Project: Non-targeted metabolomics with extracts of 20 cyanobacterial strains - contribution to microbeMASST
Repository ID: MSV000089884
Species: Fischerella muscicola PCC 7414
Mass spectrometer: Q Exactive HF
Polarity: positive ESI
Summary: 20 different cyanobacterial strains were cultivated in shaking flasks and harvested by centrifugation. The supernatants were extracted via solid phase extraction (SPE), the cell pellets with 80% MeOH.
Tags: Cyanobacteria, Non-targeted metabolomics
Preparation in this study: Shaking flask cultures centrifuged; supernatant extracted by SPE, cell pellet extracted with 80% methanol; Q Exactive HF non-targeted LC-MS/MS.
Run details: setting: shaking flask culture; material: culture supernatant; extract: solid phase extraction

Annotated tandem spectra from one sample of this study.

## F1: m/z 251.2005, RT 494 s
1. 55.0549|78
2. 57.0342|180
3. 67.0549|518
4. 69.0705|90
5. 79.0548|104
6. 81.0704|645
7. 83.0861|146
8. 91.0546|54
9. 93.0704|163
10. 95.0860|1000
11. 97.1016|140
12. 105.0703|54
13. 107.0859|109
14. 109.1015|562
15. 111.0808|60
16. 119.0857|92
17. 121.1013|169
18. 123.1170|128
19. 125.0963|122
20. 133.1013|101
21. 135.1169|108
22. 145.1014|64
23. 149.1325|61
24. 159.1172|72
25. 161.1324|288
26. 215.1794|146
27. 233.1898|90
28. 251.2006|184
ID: The ion is C16H27O2+. Likely class: Fatty Acyls.
Assigned peaks: 251.2006: C16H27O2+ precursor | 233.1898: C16H25O+ loss of H2O | 215.1794: C16H23+ loss of 2 H2O | 161.1324: C12H17+ loss of C4H10O2 | 149.1325: C11H17+ | 135.1169: C10H15+ | 133.1013: C10H13+ | 125.0963: C8H13O+ | 123.1170: C9H15+ | 121.1013: C9H13+ | 119.0857: C9H11+ | 111.0808: C7H11O+ | 109.1015: C8H13+ | 107.0859: C8H11+ | 105.0703: C8H9+ | 97.1016: C7H13+ | 95.0860: C7H11+ | 93.0704: C7H9+ | 91.0546: C7H7+ | 83.0861: C6H11+ | 81.0704: C6H9+ | 79.0548: C6H7+ | 69.0705: C5H9+ | 67.0549: C5H7+ | 57.0342: C3H5O+ | 55.0549: C4H7+

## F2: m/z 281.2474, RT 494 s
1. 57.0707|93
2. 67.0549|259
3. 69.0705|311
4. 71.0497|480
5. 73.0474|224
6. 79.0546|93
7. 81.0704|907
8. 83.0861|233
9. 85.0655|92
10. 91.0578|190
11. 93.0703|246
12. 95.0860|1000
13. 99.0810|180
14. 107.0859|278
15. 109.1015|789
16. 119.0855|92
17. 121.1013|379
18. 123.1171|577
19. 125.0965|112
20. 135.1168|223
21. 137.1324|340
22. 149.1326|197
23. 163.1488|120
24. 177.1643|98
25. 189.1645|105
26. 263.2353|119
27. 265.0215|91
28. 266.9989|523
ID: The ion is C18H33O2+.
Assigned peaks: 177.1643: C13H21+ | 163.1488: C12H19+ | 149.1326: C11H17+ | 137.1324: C10H17+ | 135.1168: C10H15+ | 125.0965: C8H13O+ | 123.1171: C9H15+ | 121.1013: C9H13+ | 119.0855: C9H11+ | 109.1015: C8H13+ | 107.0859: C8H11+ | 99.0810: C6H11O+ | 95.0860: C7H11+ | 93.0703: C7H9+ | 85.0655: C5H9O+ | 83.0861: C6H11+ | 81.0704: C6H9+ | 79.0546: C6H7+ | 71.0497: C4H7O+ | 69.0705: C5H9+ | 67.0549: C5H7+ | 57.0707: C4H9+

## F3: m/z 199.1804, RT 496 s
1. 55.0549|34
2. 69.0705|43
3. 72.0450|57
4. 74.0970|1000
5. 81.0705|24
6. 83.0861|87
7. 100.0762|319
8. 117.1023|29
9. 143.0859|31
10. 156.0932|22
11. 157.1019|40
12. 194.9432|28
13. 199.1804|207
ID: C11H23N2O+; most likely C11H22N2O as [M+H]+. No structure assigned. Likely class: Organic carbonic acids and derivatives.
Assigned peaks: 199.1804: C11H23N2O+ precursor | 100.0762: C5H10NO+ loss of C6H13N | 83.0861: C6H11+ | 74.0970: C4H12N+ | 72.0450: C3H6NO+ | 69.0705: C5H9+
Ranked candidates for C11H22N2O [M+H]+: 3-cyclohexyl-1,1-diethylurea, CCN(CC)C(=O)NC1CCCCC1: 20% | not listed: 80%

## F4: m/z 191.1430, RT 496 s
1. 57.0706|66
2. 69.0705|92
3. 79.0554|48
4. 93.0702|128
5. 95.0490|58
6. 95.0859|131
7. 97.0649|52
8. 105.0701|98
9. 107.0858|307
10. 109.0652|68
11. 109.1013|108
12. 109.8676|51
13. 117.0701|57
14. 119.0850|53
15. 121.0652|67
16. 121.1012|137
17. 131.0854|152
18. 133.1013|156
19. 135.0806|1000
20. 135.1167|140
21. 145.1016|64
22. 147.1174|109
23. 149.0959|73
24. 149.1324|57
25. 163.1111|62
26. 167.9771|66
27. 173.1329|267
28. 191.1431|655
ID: The ion is C13H19O+.
Assigned peaks: 191.1431: C13H19O+ precursor | 173.1329: C13H17+ loss of H2O | 149.1324: C11H17+ loss of C2H2O | 149.0959: C10H13O+ loss of C3H6 | 147.1174: C11H15+ loss of C2H4O | 145.1016: C11H13+ loss of C2H6O | 135.1167: C10H15+ loss of C3H4O | 135.0806: C9H11O+ loss of C4H8 | 133.1013: C10H13+ loss of C3H6O | 131.0854: C10H11+ loss of C3H8O | 121.1012: C9H13+ loss of C4H6O | 121.0652: C8H9O+ loss of C5H10 | 119.0850: C9H11+ loss of C4H8O | 117.0701: C9H9+ loss of C4H10O | 109.1013: C8H13+ loss of C5H6O | 109.0652: C7H9O+ loss of C6H10 | 107.0858: C8H11+ loss of C5H8O | 105.0701: C8H9+ loss of C5H10O | 97.0649: C6H9O+ loss of C7H10 | 95.0859: C7H11+ loss of C6H8O | 95.0490: C6H7O+ loss of C7H12 | 93.0702: C7H9+ loss of C6H10O | 79.0554: C6H7+ | 69.0705: C5H9+ | 57.0706: C4H9+

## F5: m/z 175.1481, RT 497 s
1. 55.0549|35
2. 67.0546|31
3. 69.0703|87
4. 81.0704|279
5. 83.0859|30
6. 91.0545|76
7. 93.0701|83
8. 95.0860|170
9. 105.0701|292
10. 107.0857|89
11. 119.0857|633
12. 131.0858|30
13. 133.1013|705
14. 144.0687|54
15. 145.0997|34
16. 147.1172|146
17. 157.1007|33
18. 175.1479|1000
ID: The ion is C13H19+.
Assigned peaks: 175.1479: C13H19+ precursor | 147.1172: C11H15+ loss of C2H4 | 133.1013: C10H13+ loss of C3H6 | 131.0858: C10H11+ loss of C3H8 | 119.0857: C9H11+ loss of C4H8 | 107.0857: C8H11+ loss of C5H8 | 105.0701: C8H9+ loss of C5H10 | 95.0860: C7H11+ loss of C6H8 | 93.0701: C7H9+ loss of C6H10 | 91.0545: C7H7+ loss of C6H12 | 83.0859: C6H11+ loss of C7H8 | 81.0704: C6H9+ loss of C7H10 | 69.0703: C5H9+ | 67.0546: C5H7+ | 55.0549: C4H7+

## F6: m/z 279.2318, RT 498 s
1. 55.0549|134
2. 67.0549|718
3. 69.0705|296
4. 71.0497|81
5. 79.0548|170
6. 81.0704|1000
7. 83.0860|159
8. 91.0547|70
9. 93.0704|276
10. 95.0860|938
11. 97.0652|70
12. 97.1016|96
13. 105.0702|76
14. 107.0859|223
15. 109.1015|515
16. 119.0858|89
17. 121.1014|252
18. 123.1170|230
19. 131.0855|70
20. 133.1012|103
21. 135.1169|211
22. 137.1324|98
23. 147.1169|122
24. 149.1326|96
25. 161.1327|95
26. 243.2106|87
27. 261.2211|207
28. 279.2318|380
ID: The ion is C18H31O2+. Likely class: Fatty Acyls.
Assigned peaks: 279.2318: C18H31O2+ precursor | 261.2211: C18H29O+ loss of H2O | 243.2106: C18H27+ loss of 2 H2O | 161.1327: C12H17+ | 149.1326: C11H17+ | 147.1169: C11H15+ | 137.1324: C10H17+ | 135.1169: C10H15+ | 133.1012: C10H13+ | 131.0855: C10H11+ | 123.1170: C9H15+ | 121.1014: C9H13+ | 119.0858: C9H11+ | 109.1015: C8H13+ | 107.0859: C8H11+ | 105.0702: C8H9+ | 97.1016: C7H13+ | 97.0652: C6H9O+ | 95.0860: C7H11+ | 93.0704: C7H9+ | 91.0547: C7H7+ | 83.0860: C6H11+ | 81.0704: C6H9+ | 79.0548: C6H7+ | 71.0497: C4H7O+ | 69.0705: C5H9+ | 67.0549: C5H7+ | 55.0549: C4H7+

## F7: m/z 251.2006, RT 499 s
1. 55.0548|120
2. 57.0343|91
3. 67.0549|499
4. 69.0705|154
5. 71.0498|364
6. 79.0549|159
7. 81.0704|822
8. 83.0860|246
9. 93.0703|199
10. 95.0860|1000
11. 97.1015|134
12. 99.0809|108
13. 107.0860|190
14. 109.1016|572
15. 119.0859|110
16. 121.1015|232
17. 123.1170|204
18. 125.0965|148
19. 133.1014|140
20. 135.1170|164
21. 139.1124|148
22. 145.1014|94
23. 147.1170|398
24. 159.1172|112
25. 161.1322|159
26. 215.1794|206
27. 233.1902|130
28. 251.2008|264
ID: The ion is C16H27O2+. Likely class: Fatty Acyls.
Assigned peaks: 251.2008: C16H27O2+ precursor | 233.1902: C16H25O+ loss of H2O | 215.1794: C16H23+ loss of 2 H2O | 161.1322: C12H17+ loss of C4H10O2 | 147.1170: C11H15+ | 139.1124: C9H15O+ | 135.1170: C10H15+ | 133.1014: C10H13+ | 125.0965: C8H13O+ | 123.1170: C9H15+ | 121.1015: C9H13+ | 119.0859: C9H11+ | 109.1016: C8H13+ | 107.0860: C8H11+ | 99.0809: C6H11O+ | 97.1015: C7H13+ | 95.0860: C7H11+ | 93.0703: C7H9+ | 83.0860: C6H11+ | 81.0704: C6H9+ | 79.0549: C6H7+ | 71.0498: C4H7O+ | 69.0705: C5H9+ | 67.0549: C5H7+ | 57.0343: C3H5O+ | 55.0548: C4H7+

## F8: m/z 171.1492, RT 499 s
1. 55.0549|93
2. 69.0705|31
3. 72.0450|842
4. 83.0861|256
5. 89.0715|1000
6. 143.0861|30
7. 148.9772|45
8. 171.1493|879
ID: C9H19N2O+; most likely C9H18N2O as [M+H]+. No structure assigned.
Assigned peaks: 171.1493: C9H19N2O+ precursor | 89.0715: C3H9N2O+ loss of C6H10 | 83.0861: C6H11+ loss of C3H8N2O | 72.0450: C3H6NO+ loss of C6H13N | 55.0549: C4H7+
Ranked candidates for C9H18N2O [M+H]+: 3-Cyclohexyl-1,1-dimethylurea, CN(C)C(=O)NC1CCCCC1: 28% | not listed: 72%

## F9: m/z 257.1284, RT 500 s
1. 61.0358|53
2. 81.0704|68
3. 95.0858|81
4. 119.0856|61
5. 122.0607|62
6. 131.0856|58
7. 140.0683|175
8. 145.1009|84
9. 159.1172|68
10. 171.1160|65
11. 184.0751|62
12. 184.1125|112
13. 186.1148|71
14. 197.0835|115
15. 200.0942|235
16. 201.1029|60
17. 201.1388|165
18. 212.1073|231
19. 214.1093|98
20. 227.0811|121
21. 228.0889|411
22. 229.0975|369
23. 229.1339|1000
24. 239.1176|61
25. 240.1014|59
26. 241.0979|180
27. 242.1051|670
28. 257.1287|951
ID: The ion is C15H17N2O2+. Possibly formed in the source.
Assigned peaks: 257.1287: C15H17N2O2+ precursor | 242.1051: C14H14N2O2+• | 241.0979: C14H13N2O2+ loss of CH4 | 239.1176: C15H15N2O+ loss of H2O | 229.1339: C14H17N2O+ loss of CO | 229.0975: C13H13N2O2+ loss of C2H4 | 212.1073: C14H14NO+ loss of CH3NO | 201.1388: C13H17N2+ loss of C2O2 | 201.1029: C12H13N2O+ loss of C3H4O | 200.0942: C12H12N2O+• | 197.0835: C13H11NO+• | 184.1125: C13H14N+ loss of C2H3NO2 | 159.1172: C12H15+ loss of C3H2N2O2 | 145.1009: C11H13+ | 131.0856: C10H11+ | 122.0607: C7H8NO+ | 119.0856: C9H11+ | 95.0858: C7H11+ | 81.0704: C6H9+

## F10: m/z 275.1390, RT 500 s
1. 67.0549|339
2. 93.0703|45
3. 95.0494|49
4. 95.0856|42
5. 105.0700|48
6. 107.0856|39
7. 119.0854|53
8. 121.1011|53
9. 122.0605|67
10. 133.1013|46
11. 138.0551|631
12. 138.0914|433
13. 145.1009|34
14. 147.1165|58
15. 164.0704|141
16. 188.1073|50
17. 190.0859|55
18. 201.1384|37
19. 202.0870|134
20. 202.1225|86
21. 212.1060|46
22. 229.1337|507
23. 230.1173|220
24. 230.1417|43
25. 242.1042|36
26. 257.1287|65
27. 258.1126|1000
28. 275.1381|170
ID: C15H19N2O3+; most likely C15H18N2O3 as [M+H]+. No structure assigned.
Assigned peaks: 275.1381: C15H19N2O3+ precursor | 258.1126: C15H16NO3+ loss of NH3 | 257.1287: C15H17N2O2+ loss of H2O | 230.1173: C14H16NO2+ loss of CH3NO | 229.1337: C14H17N2O+ loss of CH2O2 | 202.1225: C13H16NO+ loss of C2H3NO2 | 202.0870: C12H12NO2+ loss of C3H7NO | 190.0859: C11H12NO2+ loss of C4H7NO | 188.1073: C12H14NO+ loss of C3H5NO2 | 164.0704: C9H10NO2+ | 147.1165: C11H15+ | 138.0914: C8H12NO+ | 138.0551: C7H8NO2+ | 133.1013: C10H13+ | 122.0605: C7H8NO+ | 121.1011: C9H13+ | 119.0854: C9H11+ | 105.0700: C8H9+ | 95.0856: C7H11+ | 95.0494: C6H7O+ | 93.0703: C7H9+ | 67.0549: C5H7+

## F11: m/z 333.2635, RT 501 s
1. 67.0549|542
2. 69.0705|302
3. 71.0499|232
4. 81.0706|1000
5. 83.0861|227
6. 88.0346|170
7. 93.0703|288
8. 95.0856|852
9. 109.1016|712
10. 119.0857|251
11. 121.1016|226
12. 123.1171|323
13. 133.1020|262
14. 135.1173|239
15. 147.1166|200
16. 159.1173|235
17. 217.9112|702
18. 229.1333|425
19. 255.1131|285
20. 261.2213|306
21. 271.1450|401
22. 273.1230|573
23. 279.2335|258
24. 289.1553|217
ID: C18H37O5+; most likely C18H36O5 as [M+H]+. No structure assigned.
Assigned peaks: 279.2335: C18H31O2+ loss of 3 H2O | 261.2213: C18H29O+ loss of H8O4 | 159.1173: C12H15+ | 147.1166: C11H15+ | 135.1173: C10H15+ | 133.1020: C10H13+ | 123.1171: C9H15+ | 121.1016: C9H13+ | 119.0857: C9H11+ | 109.1016: C8H13+ | 95.0856: C7H11+ | 93.0703: C7H9+ | 83.0861: C6H11+ | 81.0706: C6H9+ | 71.0499: C4H7O+ | 69.0705: C5H9+ | 67.0549: C5H7+

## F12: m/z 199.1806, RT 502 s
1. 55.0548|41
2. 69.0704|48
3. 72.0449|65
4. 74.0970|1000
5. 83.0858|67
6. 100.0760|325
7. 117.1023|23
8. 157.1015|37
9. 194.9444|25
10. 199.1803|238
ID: C11H23N2O+; most likely C11H22N2O as [M+H]+. No structure assigned. Likely class: Organic carbonic acids and derivatives.
Assigned peaks: 199.1803: C11H23N2O+ precursor | 100.0760: C5H10NO+ loss of C6H13N | 83.0858: C6H11+ | 74.0970: C4H12N+ | 72.0449: C3H6NO+ | 69.0704: C5H9+ | 55.0548: C4H7+
Ranked candidates for C11H22N2O [M+H]+: 3-cyclohexyl-1,1-diethylurea, CCN(CC)C(=O)NC1CCCCC1: 20% | not listed: 80%

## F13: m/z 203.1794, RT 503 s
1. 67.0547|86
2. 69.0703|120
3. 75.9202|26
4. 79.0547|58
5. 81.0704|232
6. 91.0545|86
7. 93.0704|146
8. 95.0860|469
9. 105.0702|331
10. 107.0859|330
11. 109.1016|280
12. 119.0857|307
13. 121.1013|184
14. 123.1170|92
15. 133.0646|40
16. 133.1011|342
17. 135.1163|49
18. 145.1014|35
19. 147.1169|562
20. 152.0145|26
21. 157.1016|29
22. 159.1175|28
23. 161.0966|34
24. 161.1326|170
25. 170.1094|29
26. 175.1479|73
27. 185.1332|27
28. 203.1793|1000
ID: The ion is C15H23+.
Assigned peaks: 203.1793: C15H23+ precursor | 175.1479: C13H19+ loss of C2H4 | 161.1326: C12H17+ loss of C3H6 | 159.1175: C12H15+ loss of C3H8 | 147.1169: C11H15+ loss of C4H8 | 145.1014: C11H13+ loss of C4H10 | 135.1163: C10H15+ loss of C5H8 | 133.1011: C10H13+ loss of C5H10 | 123.1170: C9H15+ loss of C6H8 | 121.1013: C9H13+ loss of C6H10 | 119.0857: C9H11+ loss of C6H12 | 109.1016: C8H13+ loss of C7H10 | 107.0859: C8H11+ loss of C7H12 | 105.0702: C8H9+ loss of C7H14 | 95.0860: C7H11+ | 93.0704: C7H9+ | 91.0545: C7H7+ | 81.0704: C6H9+ | 79.0547: C6H7+ | 69.0703: C5H9+ | 67.0547: C5H7+

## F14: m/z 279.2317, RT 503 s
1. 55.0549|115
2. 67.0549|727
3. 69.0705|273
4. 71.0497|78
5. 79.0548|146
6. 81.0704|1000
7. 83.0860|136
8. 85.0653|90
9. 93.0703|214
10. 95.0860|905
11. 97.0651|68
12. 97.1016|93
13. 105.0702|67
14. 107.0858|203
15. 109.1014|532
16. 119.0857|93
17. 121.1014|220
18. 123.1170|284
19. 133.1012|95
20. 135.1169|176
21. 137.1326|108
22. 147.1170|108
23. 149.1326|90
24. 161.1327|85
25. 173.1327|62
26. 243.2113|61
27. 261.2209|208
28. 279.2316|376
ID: The ion is C18H31O2+. Likely class: Fatty Acyls.
Assigned peaks: 279.2316: C18H31O2+ precursor | 243.2113: C18H27+ loss of 2 H2O | 161.1327: C12H17+ | 149.1326: C11H17+ | 147.1170: C11H15+ | 137.1326: C10H17+ | 135.1169: C10H15+ | 133.1012: C10H13+ | 123.1170: C9H15+ | 121.1014: C9H13+ | 119.0857: C9H11+ | 109.1014: C8H13+ | 107.0858: C8H11+ | 105.0702: C8H9+ | 97.1016: C7H13+ | 97.0651: C6H9O+ | 95.0860: C7H11+ | 93.0703: C7H9+ | 85.0653: C5H9O+ | 83.0860: C6H11+ | 81.0704: C6H9+ | 79.0548: C6H7+ | 71.0497: C4H7O+ | 69.0705: C5H9+ | 67.0549: C5H7+ | 55.0549: C4H7+

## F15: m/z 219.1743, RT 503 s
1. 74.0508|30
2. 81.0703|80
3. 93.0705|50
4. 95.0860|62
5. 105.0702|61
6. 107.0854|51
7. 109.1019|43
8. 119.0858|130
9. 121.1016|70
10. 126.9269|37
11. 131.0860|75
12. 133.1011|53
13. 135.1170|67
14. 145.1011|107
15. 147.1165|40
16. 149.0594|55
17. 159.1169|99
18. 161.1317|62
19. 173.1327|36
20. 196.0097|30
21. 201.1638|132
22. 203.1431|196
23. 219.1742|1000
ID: The ion is C15H23O+.
Assigned peaks: 219.1742: C15H23O+ precursor | 203.1431: C14H19O+ loss of CH4 | 201.1638: C15H21+ loss of H2O | 173.1327: C13H17+ loss of C2H6O | 159.1169: C12H15+ loss of C3H8O | 147.1165: C11H15+ loss of C4H8O | 145.1011: C11H13+ loss of C4H10O | 135.1170: C10H15+ loss of C5H8O | 133.1011: C10H13+ loss of C5H10O | 131.0860: C10H11+ loss of C5H12O | 121.1016: C9H13+ loss of C6H10O | 119.0858: C9H11+ | 109.1019: C8H13+ | 107.0854: C8H11+ | 105.0702: C8H9+ | 95.0860: C7H11+ | 93.0705: C7H9+ | 81.0703: C6H9+

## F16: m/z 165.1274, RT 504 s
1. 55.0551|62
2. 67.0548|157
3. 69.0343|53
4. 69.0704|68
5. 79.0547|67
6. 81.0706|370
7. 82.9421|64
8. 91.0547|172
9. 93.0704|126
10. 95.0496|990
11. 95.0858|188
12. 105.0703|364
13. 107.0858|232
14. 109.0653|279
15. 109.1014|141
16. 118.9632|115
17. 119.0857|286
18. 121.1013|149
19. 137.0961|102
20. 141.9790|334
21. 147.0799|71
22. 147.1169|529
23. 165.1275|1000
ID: The ion is C11H17O+.
Assigned peaks: 165.1275: C11H17O+ precursor | 147.1169: C11H15+ loss of H2O | 137.0961: C9H13O+ loss of C2H4 | 121.1013: C9H13+ loss of C2H4O | 119.0857: C9H11+ loss of C2H6O | 109.1014: C8H13+ loss of C3H4O | 109.0653: C7H9O+ loss of C4H8 | 107.0858: C8H11+ loss of C3H6O | 105.0703: C8H9+ loss of C3H8O | 95.0858: C7H11+ loss of C4H6O | 95.0496: C6H7O+ loss of C5H10 | 93.0704: C7H9+ loss of C4H8O | 91.0547: C7H7+ loss of C4H10O | 81.0706: C6H9+ loss of C5H8O | 79.0547: C6H7+ loss of C5H10O | 69.0704: C5H9+ loss of C6H8O | 69.0343: C4H5O+ loss of C7H12 | 67.0548: C5H7+ loss of C6H10O | 55.0551: C4H7+

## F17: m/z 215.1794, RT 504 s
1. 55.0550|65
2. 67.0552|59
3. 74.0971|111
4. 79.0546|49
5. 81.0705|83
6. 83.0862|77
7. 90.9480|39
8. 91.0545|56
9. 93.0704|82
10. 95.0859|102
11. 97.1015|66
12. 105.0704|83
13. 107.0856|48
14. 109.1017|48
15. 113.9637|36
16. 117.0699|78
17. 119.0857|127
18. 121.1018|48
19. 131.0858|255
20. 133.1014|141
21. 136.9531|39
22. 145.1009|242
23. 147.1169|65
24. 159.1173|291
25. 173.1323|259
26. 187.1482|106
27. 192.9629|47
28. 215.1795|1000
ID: The ion is C16H23+.
Assigned peaks: 215.1795: C16H23+ precursor | 187.1482: C14H19+ loss of C2H4 | 173.1323: C13H17+ loss of C3H6 | 159.1173: C12H15+ loss of C4H8 | 147.1169: C11H15+ loss of C5H8 | 145.1009: C11H13+ loss of C5H10 | 133.1014: C10H13+ loss of C6H10 | 131.0858: C10H11+ loss of C6H12 | 121.1018: C9H13+ loss of C7H10 | 119.0857: C9H11+ loss of C7H12 | 117.0699: C9H9+ loss of C7H14 | 109.1017: C8H13+ | 107.0856: C8H11+ | 105.0704: C8H9+ | 97.1015: C7H13+ | 95.0859: C7H11+ | 93.0704: C7H9+ | 91.0545: C7H7+ | 83.0862: C6H11+ | 81.0705: C6H9+ | 79.0546: C6H7+ | 67.0552: C5H7+ | 55.0550: C4H7+

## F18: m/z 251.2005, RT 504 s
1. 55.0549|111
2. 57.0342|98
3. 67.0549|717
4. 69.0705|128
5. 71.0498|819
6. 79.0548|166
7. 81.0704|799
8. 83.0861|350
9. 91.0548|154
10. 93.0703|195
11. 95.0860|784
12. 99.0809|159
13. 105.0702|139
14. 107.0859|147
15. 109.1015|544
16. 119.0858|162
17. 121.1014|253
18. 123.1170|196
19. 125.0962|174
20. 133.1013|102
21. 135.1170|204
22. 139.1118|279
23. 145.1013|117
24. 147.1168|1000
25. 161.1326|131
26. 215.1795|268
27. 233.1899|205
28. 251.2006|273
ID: The ion is C16H27O2+.
Assigned peaks: 251.2006: C16H27O2+ precursor | 233.1899: C16H25O+ loss of H2O | 215.1795: C16H23+ loss of 2 H2O | 161.1326: C12H17+ loss of C4H10O2 | 147.1168: C11H15+ | 139.1118: C9H15O+ | 135.1170: C10H15+ | 133.1013: C10H13+ | 125.0962: C8H13O+ | 123.1170: C9H15+ | 121.1014: C9H13+ | 119.0858: C9H11+ | 109.1015: C8H13+ | 107.0859: C8H11+ | 105.0702: C8H9+ | 99.0809: C6H11O+ | 95.0860: C7H11+ | 93.0703: C7H9+ | 91.0548: C7H7+ | 83.0861: C6H11+ | 81.0704: C6H9+ | 79.0548: C6H7+ | 71.0498: C4H7O+ | 69.0705: C5H9+ | 67.0549: C5H7+ | 57.0342: C3H5O+ | 55.0549: C4H7+

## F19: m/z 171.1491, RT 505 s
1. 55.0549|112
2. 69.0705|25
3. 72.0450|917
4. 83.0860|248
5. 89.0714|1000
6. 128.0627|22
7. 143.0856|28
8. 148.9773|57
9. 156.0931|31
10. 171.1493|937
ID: C9H19N2O+; most likely C9H18N2O as [M+H]+. No structure assigned.
Assigned peaks: 171.1493: C9H19N2O+ precursor | 89.0714: C3H9N2O+ loss of C6H10 | 83.0860: C6H11+ loss of C3H8N2O | 72.0450: C3H6NO+ loss of C6H13N | 55.0549: C4H7+
Ranked candidates for C9H18N2O [M+H]+: 3-Cyclohexyl-1,1-dimethylurea, CN(C)C(=O)NC1CCCCC1: 28% | not listed: 72%

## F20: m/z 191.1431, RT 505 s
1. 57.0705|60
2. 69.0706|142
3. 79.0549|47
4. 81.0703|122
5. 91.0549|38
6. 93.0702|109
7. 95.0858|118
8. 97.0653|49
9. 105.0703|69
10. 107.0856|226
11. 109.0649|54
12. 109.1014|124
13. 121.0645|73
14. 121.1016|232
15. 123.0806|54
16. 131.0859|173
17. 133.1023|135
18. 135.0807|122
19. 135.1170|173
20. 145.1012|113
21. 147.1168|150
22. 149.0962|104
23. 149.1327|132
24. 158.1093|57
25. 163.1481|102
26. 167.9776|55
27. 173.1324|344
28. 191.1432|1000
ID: The ion is C13H19O+.
Assigned peaks: 191.1432: C13H19O+ precursor | 173.1324: C13H17+ loss of H2O | 163.1481: C12H19+ loss of CO | 158.1093: C12H14+• | 149.1327: C11H17+ loss of C2H2O | 149.0962: C10H13O+ loss of C3H6 | 147.1168: C11H15+ loss of C2H4O | 145.1012: C11H13+ loss of C2H6O | 135.1170: C10H15+ loss of C3H4O | 135.0807: C9H11O+ loss of C4H8 | 133.1023: C10H13+ loss of C3H6O | 131.0859: C10H11+ loss of C3H8O | 123.0806: C8H11O+ loss of C5H8 | 121.1016: C9H13+ loss of C4H6O | 121.0645: C8H9O+ loss of C5H10 | 109.1014: C8H13+ loss of C5H6O | 109.0649: C7H9O+ loss of C6H10 | 107.0856: C8H11+ loss of C5H8O | 105.0703: C8H9+ loss of C5H10O | 97.0653: C6H9O+ loss of C7H10 | 95.0858: C7H11+ loss of C6H8O | 93.0702: C7H9+ loss of C6H10O | 91.0549: C7H7+ | 81.0703: C6H9+ | 79.0549: C6H7+ | 69.0706: C5H9+ | 57.0705: C4H9+
